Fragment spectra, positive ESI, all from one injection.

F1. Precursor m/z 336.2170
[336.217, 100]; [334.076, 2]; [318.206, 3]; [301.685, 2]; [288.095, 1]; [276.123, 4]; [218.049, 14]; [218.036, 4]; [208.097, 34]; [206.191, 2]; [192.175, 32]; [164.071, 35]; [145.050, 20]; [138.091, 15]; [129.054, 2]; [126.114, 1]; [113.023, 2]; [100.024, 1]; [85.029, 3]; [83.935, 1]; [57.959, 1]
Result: Ion C19H30NO4+, likely [M+H]+ of C19H29NO4; structure open. Observed at 6.5 min.
Peaks: 85.029 C4H5O2+; 113.023 C5H5O3+; 129.054 C6H9O3+; 138.091 C8H12NO+ (C11H18O3 lost); 145.050 C6H9O4+ (C13H21N lost); 164.071 C9H10NO2+ (C10H20O2 lost); 192.175 C13H22N+ (C6H8O4 lost); 206.191 C14H24N+ (C5H6O4 lost); 208.097 C11H14NO3+ (C8H16O lost); 336.217 C19H30NO4+ precursor

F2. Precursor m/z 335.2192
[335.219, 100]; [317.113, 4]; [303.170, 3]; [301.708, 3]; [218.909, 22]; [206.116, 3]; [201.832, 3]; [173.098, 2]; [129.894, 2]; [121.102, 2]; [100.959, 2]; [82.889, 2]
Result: Not annotated. Observed at 6.8 min.

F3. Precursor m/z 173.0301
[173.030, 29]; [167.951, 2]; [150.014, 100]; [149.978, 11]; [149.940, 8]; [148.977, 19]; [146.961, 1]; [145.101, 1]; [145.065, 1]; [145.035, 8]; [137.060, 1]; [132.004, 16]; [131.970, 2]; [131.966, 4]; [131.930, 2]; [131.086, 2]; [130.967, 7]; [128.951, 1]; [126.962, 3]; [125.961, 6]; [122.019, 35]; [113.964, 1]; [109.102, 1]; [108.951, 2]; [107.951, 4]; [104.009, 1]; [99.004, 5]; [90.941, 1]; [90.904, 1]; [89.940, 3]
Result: Unknown. Observed at 6.6 min.

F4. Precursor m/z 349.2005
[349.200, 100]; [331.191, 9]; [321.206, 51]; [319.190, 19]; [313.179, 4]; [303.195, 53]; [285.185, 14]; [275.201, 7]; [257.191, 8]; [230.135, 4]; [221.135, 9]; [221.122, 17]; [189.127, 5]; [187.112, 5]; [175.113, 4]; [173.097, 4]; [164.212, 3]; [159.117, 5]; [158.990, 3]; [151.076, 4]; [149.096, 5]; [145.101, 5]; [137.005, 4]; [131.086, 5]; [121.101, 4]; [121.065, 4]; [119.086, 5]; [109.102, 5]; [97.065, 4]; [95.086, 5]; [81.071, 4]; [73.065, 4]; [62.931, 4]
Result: Composition C20H29O5+; not identified further. Observed at 6.6 min.
Peaks: 73.065 C4H9O+; 81.071 C6H9+; 95.086 C7H11+; 97.065 C6H9O+; 109.102 C8H13+; 119.086 C9H11+; 121.065 C8H9O+; 121.101 C9H13+; 131.086 C10H11+; 145.101 C11H13+; 149.096 C10H13O+; 151.076 C9H11O2+ (C11H18O3 lost); 159.117 C12H15+ (C8H14O5 lost); 173.097 C12H13O+ (C8H16O4 lost); 175.113 C12H15O+ (C8H14O4 lost); 187.112 C13H15O+ (C7H14O4 lost); 189.127 C13H17O+ (C7H12O4 lost); 257.191 C18H25O+ (C2H4O4 lost); 275.201 C18H27O2+ (C2H2O3 lost); 285.185 C19H25O2+ (CH2O2 + H2O lost); 303.195 C19H27O3+ (CH2O2 lost); 319.190 C19H27O4+ (CH2O lost); 321.206 C19H29O4+ (CO lost); 331.191 C20H27O4+ (H2O lost); 349.200 C20H29O5+ precursor

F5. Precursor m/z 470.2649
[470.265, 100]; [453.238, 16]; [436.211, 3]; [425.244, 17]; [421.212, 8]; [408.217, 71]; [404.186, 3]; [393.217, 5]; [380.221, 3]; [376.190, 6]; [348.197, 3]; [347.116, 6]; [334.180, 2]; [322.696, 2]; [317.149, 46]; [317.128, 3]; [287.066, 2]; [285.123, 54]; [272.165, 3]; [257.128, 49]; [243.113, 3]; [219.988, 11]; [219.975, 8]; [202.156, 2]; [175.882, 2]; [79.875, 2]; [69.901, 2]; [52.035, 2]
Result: Composition C26H36N3O5+; not identified further. Observed at 6.9 min.
Peaks: 243.113 C14H15N2O2+; 257.128 C15H17N2O2+; 272.165 C17H22NO2+ (C9H14N2O3 lost); 285.123 C16H17N2O3+ (C10H19NO2 lost); 317.149 C17H21N2O4+ (C9H15NO lost); 348.197 C23H26NO2+ (C3H10N2O3 lost); 376.190 C24H26NO3+ (C2H10N2O2 lost); 393.217 C24H29N2O3+ (C2H7NO2 lost); 408.217 C25H30NO4+ (CH6N2O lost); 421.212 C25H29N2O4+ (CH7NO lost); 425.244 C25H33N2O4+ (CH3NO lost); 453.238 C26H33N2O5+ (NH3 lost); 470.265 C26H36N3O5+ precursor

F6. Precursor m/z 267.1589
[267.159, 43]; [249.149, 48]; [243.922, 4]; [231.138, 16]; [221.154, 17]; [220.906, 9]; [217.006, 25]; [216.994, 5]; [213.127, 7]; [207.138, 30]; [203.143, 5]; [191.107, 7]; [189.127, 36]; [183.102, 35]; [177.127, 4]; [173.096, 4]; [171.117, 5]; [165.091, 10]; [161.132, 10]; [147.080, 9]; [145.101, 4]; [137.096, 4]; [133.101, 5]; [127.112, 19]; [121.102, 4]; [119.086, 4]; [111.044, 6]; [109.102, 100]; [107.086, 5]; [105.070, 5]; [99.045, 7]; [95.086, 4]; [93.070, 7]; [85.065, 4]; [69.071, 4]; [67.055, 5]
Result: Composition C15H23O4+; not identified further. Observed at 6.4 min.
Peaks: 67.055 C5H7+; 69.071 C5H9+ (C10H14O4 lost); 93.070 C7H9+ (C8H14O4 lost); 95.086 C7H11+ (C8H12O4 lost); 99.045 C5H7O2+ (C10H16O2 lost); 105.070 C8H9+ (C7H14O4 lost); 107.086 C8H11+ (C7H12O4 lost); 109.102 C8H13+ (C7H10O4 lost); 111.044 C6H7O2+ (C9H16O2 lost); 127.112 C8H15O+ (C7H8O3 lost); 133.101 C10H13+ (C5H10O4 lost); 137.096 C9H13O+ (C6H10O3 lost); 147.080 C10H11O+ (C5H12O3 lost); 161.132 C12H17+ (C3H6O4 lost); 165.091 C10H13O2+ (C5H10O2 lost); 171.117 C13H15+ (C2H8O4 lost); 183.102 C10H15O3+ (C5H8O lost); 189.127 C13H17O+ (C2H6O3 lost); 191.107 C12H15O2+ (C3H8O2 lost); 203.143 C14H19O+ (CH2O2 + H2O lost); 207.138 C13H19O2+ (C2H4O2 lost); 213.127 C15H17O+ (3 H2O lost); 221.154 C14H21O2+ (CH2O2 lost); 231.138 C15H19O2+ (2 H2O lost); 249.149 C15H21O3+ (H2O lost); 267.159 C15H23O4+ precursor

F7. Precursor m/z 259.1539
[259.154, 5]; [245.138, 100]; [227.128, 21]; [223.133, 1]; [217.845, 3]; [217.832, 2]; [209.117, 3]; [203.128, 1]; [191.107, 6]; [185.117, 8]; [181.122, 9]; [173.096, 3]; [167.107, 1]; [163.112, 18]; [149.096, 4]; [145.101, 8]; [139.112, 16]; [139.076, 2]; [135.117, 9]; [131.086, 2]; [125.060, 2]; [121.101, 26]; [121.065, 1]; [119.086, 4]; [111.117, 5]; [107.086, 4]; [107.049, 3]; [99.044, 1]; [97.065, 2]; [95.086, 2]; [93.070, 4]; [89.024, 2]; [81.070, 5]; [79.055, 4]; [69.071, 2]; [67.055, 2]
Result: Composition C13H23O5+; not identified further. Observed at 6.8 min.
Peaks: 81.070 C6H9+ (C7H14O5 lost); 111.117 C8H15+ (C5H8O5 lost); 121.101 C9H13+ (C4H10O5 lost); 135.117 C10H15+ (C3H8O5 lost); 139.112 C9H15O+ (C4H8O4 lost); 145.101 C11H13+ (C2H10O5 lost); 163.112 C11H15O+ (C2H8O4 lost); 181.122 C11H17O2+ (C2H6O3 lost); 185.117 C10H17O3+ (C3H6O2 lost); 191.107 C12H15O2+ (CH8O3 lost); 227.128 C12H19O4+ (CH4O lost); 245.138 C12H21O5+ (CH2 lost); 259.154 C13H23O5+ precursor

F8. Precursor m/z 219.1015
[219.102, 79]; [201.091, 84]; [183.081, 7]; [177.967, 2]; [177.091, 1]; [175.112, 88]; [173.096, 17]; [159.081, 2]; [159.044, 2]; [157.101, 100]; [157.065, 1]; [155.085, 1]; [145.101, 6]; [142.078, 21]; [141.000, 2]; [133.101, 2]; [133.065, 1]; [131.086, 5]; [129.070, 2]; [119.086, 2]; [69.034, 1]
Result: Composition C13H15O3+; not identified further. Observed at 6.9 min.
Peaks: 131.086 C10H11+ (C3H4O3 lost); 142.078 C11H10+•; 145.101 C11H13+ (C2H2O3 lost); 157.101 C12H13+ (CH2O3 lost); 173.096 C12H13O+ (CH2O2 lost); 175.112 C12H15O+ (CO2 lost); 183.081 C13H11O+ (2 H2O lost); 201.091 C13H13O2+ (H2O lost); 219.102 C13H15O3+ precursor

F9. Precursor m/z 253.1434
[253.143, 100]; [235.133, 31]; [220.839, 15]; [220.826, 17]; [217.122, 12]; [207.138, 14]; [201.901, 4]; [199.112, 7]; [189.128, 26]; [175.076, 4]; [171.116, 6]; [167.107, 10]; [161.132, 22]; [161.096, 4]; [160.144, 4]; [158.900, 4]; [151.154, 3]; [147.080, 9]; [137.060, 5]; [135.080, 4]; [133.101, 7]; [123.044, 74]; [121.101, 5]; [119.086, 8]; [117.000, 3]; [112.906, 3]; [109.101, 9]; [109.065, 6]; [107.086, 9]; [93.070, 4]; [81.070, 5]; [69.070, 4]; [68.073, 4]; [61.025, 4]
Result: Ion C14H21O4+, likely [M+H]+ of C14H20O4; structure open. Observed at 6.6 min.
Peaks: 69.070 C5H9+ (C9H12O4 lost); 81.070 C6H9+ (C8H12O4 lost); 93.070 C7H9+ (C7H12O4 lost); 107.086 C8H11+ (C6H10O4 lost); 109.065 C7H9O+ (C7H12O3 lost); 109.101 C8H13+ (C6H8O4 lost); 119.086 C9H11+ (C5H10O4 lost); 121.101 C9H13+ (C5H8O4 lost); 123.044 C7H7O2+ (C7H14O2 lost); 133.101 C10H13+ (C4H8O4 lost); 135.080 C9H11O+ (C5H10O3 lost); 137.060 C8H9O2+ (C6H12O2 lost); 147.080 C10H11O+ (C4H10O3 lost); 161.096 C11H13O+ (C3H8O3 lost); 161.132 C12H17+ (C2H4O4 lost); 167.107 C10H15O2+ (C4H6O2 lost); 175.076 C11H11O2+ (C3H10O2 lost); 189.128 C13H17O+ (CH2O2 + H2O lost); 199.112 C14H15O+ (3 H2O lost); 207.138 C13H19O2+ (CH2O2 lost); 217.122 C14H17O2+ (2 H2O lost); 235.133 C14H19O3+ (H2O lost); 253.143 C14H21O4+ precursor

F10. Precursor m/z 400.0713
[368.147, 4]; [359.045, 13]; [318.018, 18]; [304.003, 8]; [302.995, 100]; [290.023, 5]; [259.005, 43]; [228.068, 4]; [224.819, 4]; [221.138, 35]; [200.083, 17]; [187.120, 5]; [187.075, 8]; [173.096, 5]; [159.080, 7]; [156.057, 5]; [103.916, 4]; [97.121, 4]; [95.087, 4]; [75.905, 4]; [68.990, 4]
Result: Not annotated. Observed at 6.9 min.

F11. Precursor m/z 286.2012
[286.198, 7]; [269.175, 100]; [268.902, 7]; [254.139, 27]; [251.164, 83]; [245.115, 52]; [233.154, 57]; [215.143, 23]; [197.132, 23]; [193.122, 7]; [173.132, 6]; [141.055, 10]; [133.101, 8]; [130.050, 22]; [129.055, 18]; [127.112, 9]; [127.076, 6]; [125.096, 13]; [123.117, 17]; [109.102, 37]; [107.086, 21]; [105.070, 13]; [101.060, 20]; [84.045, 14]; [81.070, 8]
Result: Composition C15H28NO4+; not identified further. Observed at 6.7 min.
Peaks: 81.070 C6H9+; 101.060 C5H9O2+ (C10H19NO2 lost); 105.070 C8H9+ (C7H19NO4 lost); 107.086 C8H11+ (C7H17NO4 lost); 109.102 C8H13+ (C7H15NO4 lost); 123.117 C9H15+ (C6H13NO4 lost); 125.096 C8H13O+ (C7H15NO3 lost); 127.076 C7H11O2+ (C8H17NO2 lost); 127.112 C8H15O+ (C7H13NO3 lost); 129.055 C6H9O3+ (C9H19NO lost); 133.101 C10H13+ (C5H15NO4 lost); 141.055 C7H9O3+ (C8H19NO lost); 173.132 C13H17+ (C2H11NO4 lost); 193.122 C12H17O2+ (C3H11NO2 lost); 197.132 C15H17+ (H11NO4 lost); 215.143 C15H19O+ (H9NO3 lost); 233.154 C15H21O2+ (2 H2O + NH3 lost); 251.164 C15H23O3+ (H2O + NH3 lost); 269.175 C15H25O4+ (NH3 lost)

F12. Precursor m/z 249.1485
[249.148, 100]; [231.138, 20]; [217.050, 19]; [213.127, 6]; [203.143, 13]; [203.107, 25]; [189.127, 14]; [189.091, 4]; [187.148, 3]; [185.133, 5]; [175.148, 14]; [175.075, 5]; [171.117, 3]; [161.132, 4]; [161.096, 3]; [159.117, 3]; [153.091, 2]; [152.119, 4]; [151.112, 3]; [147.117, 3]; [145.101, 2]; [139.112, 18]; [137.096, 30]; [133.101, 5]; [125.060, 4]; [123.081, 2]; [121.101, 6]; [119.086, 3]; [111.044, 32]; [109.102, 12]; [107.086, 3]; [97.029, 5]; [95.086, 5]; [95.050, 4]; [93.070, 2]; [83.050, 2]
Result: Composition C15H21O3+; not identified further. Observed at 6.7 min.
Peaks: 83.050 C5H7O+ (C10H14O2 lost); 93.070 C7H9+ (C8H12O3 lost); 95.050 C6H7O+ (C9H14O2 lost); 95.086 C7H11+ (C8H10O3 lost); 97.029 C5H5O2+ (C10H16O lost); 107.086 C8H11+ (C7H10O3 lost); 109.102 C8H13+ (C7H8O3 lost); 111.044 C6H7O2+ (C9H14O lost); 119.086 C9H11+ (C6H10O3 lost); 121.101 C9H13+ (C6H8O3 lost); 123.081 C8H11O+ (C7H10O2 lost); 125.060 C7H9O2+ (C8H12O lost); 133.101 C10H13+ (C5H8O3 lost); 137.096 C9H13O+ (C6H8O2 lost); 139.112 C9H15O+ (C6H6O2 lost); 145.101 C11H13+ (C4H8O3 lost); 147.117 C11H15+ (C4H6O3 lost); 151.112 C10H15O+ (C5H6O2 lost); 153.091 C9H13O2+ (C6H8O lost); 159.117 C12H15+ (C3H6O3 lost); 161.096 C11H13O+ (C4H8O2 lost); 161.132 C12H17+ (C3H4O3 lost); 171.117 C13H15+ (C2H6O3 lost); 175.075 C11H11O2+ (C4H10O lost); 175.148 C13H19+ (C2H2O3 lost); 185.133 C14H17+ (CH2O2 + H2O lost); 187.148 C14H19+ (CH2O3 lost); 189.091 C12H13O2+ (C3H8O lost); 189.127 C13H17O+ (C2H4O2 lost); 203.107 C13H15O2+ (C2H6O lost); 203.143 C14H19O+ (CH2O2 lost); 213.127 C15H17O+ (2 H2O lost); 231.138 C15H19O2+ (H2O lost); 249.148 C15H21O3+ precursor

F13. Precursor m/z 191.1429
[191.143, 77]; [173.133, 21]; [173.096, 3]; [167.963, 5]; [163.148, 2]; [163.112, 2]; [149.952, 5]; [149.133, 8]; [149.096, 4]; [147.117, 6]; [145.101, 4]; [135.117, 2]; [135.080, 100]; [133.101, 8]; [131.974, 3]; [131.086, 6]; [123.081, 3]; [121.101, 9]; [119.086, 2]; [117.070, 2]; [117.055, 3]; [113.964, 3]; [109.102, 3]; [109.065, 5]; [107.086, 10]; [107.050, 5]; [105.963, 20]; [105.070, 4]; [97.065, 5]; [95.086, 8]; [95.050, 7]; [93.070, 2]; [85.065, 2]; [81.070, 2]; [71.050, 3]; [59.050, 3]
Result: Composition C13H19O+; not identified further. Observed at 6.7 min.
Peaks: 95.050 C6H7O+ (C7H12 lost); 95.086 C7H11+ (C6H8O lost); 97.065 C6H9O+ (C7H10 lost); 107.050 C7H7O+ (C6H12 lost); 107.086 C8H11+ (C5H8O lost); 109.065 C7H9O+ (C6H10 lost); 121.101 C9H13+ (C4H6O lost); 131.086 C10H11+ (C3H8O lost); 133.101 C10H13+ (C3H6O lost); 135.080 C9H11O+ (C4H8 lost); 145.101 C11H13+ (C2H6O lost); 147.117 C11H15+ (C2H4O lost); 149.096 C10H13O+ (C3H6 lost); 149.133 C11H17+ (C2H2O lost); 173.133 C13H17+ (H2O lost); 191.143 C13H19O+ precursor
Structure candidates, most likely first: 4-(2,6,6-trimethylcyclohex-2-en-1-ylidene)but-3-en-2-one, CC(=O)C=C=C1C(C)=CCCC1(C)C as [M+H]+, p=0.13; hydroxy-beta-ionone, CC(=O)C=CC1=C(C)CC(O)CC1(C)C as [M+H-H2O]+, p=0.06; not listed, p=0.81

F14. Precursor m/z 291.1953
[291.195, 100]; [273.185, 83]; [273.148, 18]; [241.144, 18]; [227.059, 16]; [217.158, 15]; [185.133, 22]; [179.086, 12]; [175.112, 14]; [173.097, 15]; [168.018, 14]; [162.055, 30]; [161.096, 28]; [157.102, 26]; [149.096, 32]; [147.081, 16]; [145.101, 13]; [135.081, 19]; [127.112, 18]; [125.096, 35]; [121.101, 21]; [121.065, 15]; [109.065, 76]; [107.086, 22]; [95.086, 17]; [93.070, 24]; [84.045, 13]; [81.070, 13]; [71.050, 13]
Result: Composition C18H27O3+; not identified further. Observed at 6.8 min.
Peaks: 71.050 C4H7O+; 81.070 C6H9+; 93.070 C7H9+ (C11H18O3 lost); 95.086 C7H11+ (C11H16O3 lost); 107.086 C8H11+ (C10H16O3 lost); 109.065 C7H9O+ (C11H18O2 lost); 121.065 C8H9O+ (C10H18O2 lost); 121.101 C9H13+ (C9H14O3 lost); 125.096 C8H13O+ (C10H14O2 lost); 127.112 C8H15O+ (C10H12O2 lost); 135.081 C9H11O+ (C9H16O2 lost); 145.101 C11H13+ (C7H14O3 lost); 147.081 C10H11O+ (C8H16O2 lost); 149.096 C10H13O+ (C8H14O2 lost); 157.102 C12H13+ (C6H14O3 lost); 161.096 C11H13O+ (C7H14O2 lost); 173.097 C12H13O+ (C6H14O2 lost); 175.112 C12H15O+ (C6H12O2 lost); 185.133 C14H17+ (C4H10O3 lost); 217.158 C15H21O+ (C3H6O2 lost); 273.185 C18H25O2+ (H2O lost); 291.195 C18H27O3+ precursor

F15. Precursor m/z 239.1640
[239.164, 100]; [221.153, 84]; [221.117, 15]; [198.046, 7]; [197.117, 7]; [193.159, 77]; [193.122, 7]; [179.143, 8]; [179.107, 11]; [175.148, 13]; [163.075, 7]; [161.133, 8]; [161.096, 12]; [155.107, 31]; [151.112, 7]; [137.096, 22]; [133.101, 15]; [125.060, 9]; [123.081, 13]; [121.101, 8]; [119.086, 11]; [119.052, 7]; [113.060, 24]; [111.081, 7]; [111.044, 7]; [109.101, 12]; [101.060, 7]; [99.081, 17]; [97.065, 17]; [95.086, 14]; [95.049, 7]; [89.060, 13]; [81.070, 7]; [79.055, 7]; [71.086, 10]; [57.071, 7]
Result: Composition C14H23O3+; not identified further. Observed at 6.8 min.
Peaks: 57.071 C4H9+ (C10H14O3 lost); 71.086 C5H11+ (C9H12O3 lost); 79.055 C6H7+ (C8H16O3 lost); 81.070 C6H9+ (C8H14O3 lost); 95.049 C6H7O+ (C8H16O2 lost); 95.086 C7H11+ (C7H12O3 lost); 97.065 C6H9O+ (C8H14O2 lost); 99.081 C6H11O+ (C8H12O2 lost); 101.060 C5H9O2+ (C9H14O lost); 109.101 C8H13+ (C6H10O3 lost); 111.044 C6H7O2+ (C8H16O lost); 111.081 C7H11O+ (C7H12O2 lost); 113.060 C6H9O2+ (C8H14O lost); 119.086 C9H11+ (C5H12O3 lost); 121.101 C9H13+ (C5H10O3 lost); 123.081 C8H11O+ (C6H12O2 lost); 125.060 C7H9O2+ (C7H14O lost); 133.101 C10H13+ (C4H10O3 lost); 137.096 C9H13O+ (C5H10O2 lost); 151.112 C10H15O+ (C4H8O2 lost); 155.107 C9H15O2+ (C5H8O lost); 161.096 C11H13O+ (C3H10O2 lost); 161.133 C12H17+ (C2H6O3 lost); 175.148 C13H19+ (CH2O2 + H2O lost); 179.107 C11H15O2+ (C3H8O lost); 179.143 C12H19O+ (C2H4O2 lost); 193.122 C12H17O2+ (C2H6O lost); 193.159 C13H21O+ (CH2O2 lost); 197.117 C11H17O3+ (C3H6 lost); 221.153 C14H21O2+ (H2O lost); 239.164 C14H23O3+ precursor

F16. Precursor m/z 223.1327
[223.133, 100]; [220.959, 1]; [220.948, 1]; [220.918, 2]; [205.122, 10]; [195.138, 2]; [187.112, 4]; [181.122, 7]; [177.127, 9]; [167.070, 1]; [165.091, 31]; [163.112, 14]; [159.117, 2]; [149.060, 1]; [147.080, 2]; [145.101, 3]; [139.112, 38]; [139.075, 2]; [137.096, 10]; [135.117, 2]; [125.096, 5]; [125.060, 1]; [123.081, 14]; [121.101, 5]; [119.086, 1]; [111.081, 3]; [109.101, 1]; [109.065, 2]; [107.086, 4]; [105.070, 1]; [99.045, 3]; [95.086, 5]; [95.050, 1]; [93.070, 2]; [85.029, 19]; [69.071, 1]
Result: Composition C13H19O3+; not identified further. Observed at 6.7 min.
Peaks: 85.029 C4H5O2+ (C9H14O lost); 93.070 C7H9+ (C6H10O3 lost); 95.086 C7H11+ (C6H8O3 lost); 99.045 C5H7O2+ (C8H12O lost); 107.086 C8H11+ (C5H8O3 lost); 109.065 C7H9O+ (C6H10O2 lost); 111.081 C7H11O+ (C6H8O2 lost); 121.101 C9H13+ (C4H6O3 lost); 123.081 C8H11O+ (C5H8O2 lost); 125.096 C8H13O+ (C5H6O2 lost); 135.117 C10H15+ (C3H4O3 lost); 137.096 C9H13O+ (C4H6O2 lost); 139.075 C8H11O2+ (C5H8O lost); 139.112 C9H15O+ (C4H4O2 lost); 145.101 C11H13+ (C2H6O3 lost); 147.080 C10H11O+ (C3H8O2 lost); 159.117 C12H15+ (CH2O2 + H2O lost); 163.112 C11H15O+ (C2H4O2 lost); 165.091 C10H13O2+ (C3H6O lost); 177.127 C12H17O+ (CH2O2 lost); 181.122 C11H17O2+ (C2H2O lost); 187.112 C13H15O+ (2 H2O lost); 195.138 C12H19O2+ (CO lost); 205.122 C13H17O2+ (H2O lost); 223.133 C13H19O3+ precursor

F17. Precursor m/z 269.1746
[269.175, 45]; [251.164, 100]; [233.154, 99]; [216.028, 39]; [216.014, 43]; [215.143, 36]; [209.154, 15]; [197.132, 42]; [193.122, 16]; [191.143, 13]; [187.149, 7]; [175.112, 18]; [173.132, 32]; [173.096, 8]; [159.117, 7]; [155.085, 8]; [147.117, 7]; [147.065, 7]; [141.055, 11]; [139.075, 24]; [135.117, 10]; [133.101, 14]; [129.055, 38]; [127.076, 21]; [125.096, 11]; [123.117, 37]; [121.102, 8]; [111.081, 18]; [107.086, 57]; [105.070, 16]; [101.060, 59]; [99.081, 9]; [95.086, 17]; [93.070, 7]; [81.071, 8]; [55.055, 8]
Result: Composition C15H25O4+; not identified further. Observed at 6.6 min.
Peaks: 55.055 C4H7+; 81.071 C6H9+ (C9H16O4 lost); 93.070 C7H9+ (C8H16O4 lost); 95.086 C7H11+ (C8H14O4 lost); 99.081 C6H11O+ (C9H14O3 lost); 101.060 C5H9O2+ (C10H16O2 lost); 105.070 C8H9+ (C7H16O4 lost); 107.086 C8H11+ (C7H14O4 lost); 111.081 C7H11O+ (C8H14O3 lost); 121.102 C9H13+ (C6H12O4 lost); 123.117 C9H15+ (C6H10O4 lost); 125.096 C8H13O+ (C7H12O3 lost); 127.076 C7H11O2+ (C8H14O2 lost); 129.055 C6H9O3+ (C9H16O lost); 133.101 C10H13+ (C5H12O4 lost); 135.117 C10H15+ (C5H10O4 lost); 139.075 C8H11O2+ (C7H14O2 lost); 141.055 C7H9O3+ (C8H16O lost); 147.065 C6H11O4+ (C9H14 lost); 147.117 C11H15+ (C4H10O4 lost); 155.085 C12H11+ (C3H14O4 lost); 159.117 C12H15+ (C3H10O4 lost); 173.096 C12H13O+ (C3H12O3 lost); 173.132 C13H17+ (C2H8O4 lost); 175.112 C12H15O+ (C3H10O3 lost); 187.149 C14H19+ (CH6O4 lost); 191.143 C13H19O+ (C2H6O3 lost); 193.122 C12H17O2+ (C3H8O2 lost); 197.132 C15H17+ (H8O4 lost); 209.154 C13H21O2+ (C2H4O2 lost); 215.143 C15H19O+ (3 H2O lost); 233.154 C15H21O2+ (2 H2O lost); 251.164 C15H23O3+ (H2O lost); 269.175 C15H25O4+ precursor

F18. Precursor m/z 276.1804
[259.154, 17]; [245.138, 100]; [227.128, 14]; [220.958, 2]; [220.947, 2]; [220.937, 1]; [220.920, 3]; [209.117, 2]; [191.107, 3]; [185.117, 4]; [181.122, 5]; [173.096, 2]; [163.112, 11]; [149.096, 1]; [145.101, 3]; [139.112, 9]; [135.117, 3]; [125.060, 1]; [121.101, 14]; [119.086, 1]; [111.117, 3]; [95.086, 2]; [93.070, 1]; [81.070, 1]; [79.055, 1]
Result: Composition C13H26NO5+; not identified further. Observed at 6.8 min.
Peaks: 121.101 C9H13+ (C4H13NO5 lost); 139.112 C9H15O+ (C4H11NO4 lost); 163.112 C11H15O+ (C2H11NO4 lost); 181.122 C11H17O2+ (C2H9NO3 lost); 227.128 C12H19O4+ (CH7NO lost); 245.138 C12H21O5+ (CH5N lost); 259.154 C13H23O5+ (NH3 lost)

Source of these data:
Source given for the study: Synechococcus and Environmental
Mass spectrometer: Q-Exactive HF
Study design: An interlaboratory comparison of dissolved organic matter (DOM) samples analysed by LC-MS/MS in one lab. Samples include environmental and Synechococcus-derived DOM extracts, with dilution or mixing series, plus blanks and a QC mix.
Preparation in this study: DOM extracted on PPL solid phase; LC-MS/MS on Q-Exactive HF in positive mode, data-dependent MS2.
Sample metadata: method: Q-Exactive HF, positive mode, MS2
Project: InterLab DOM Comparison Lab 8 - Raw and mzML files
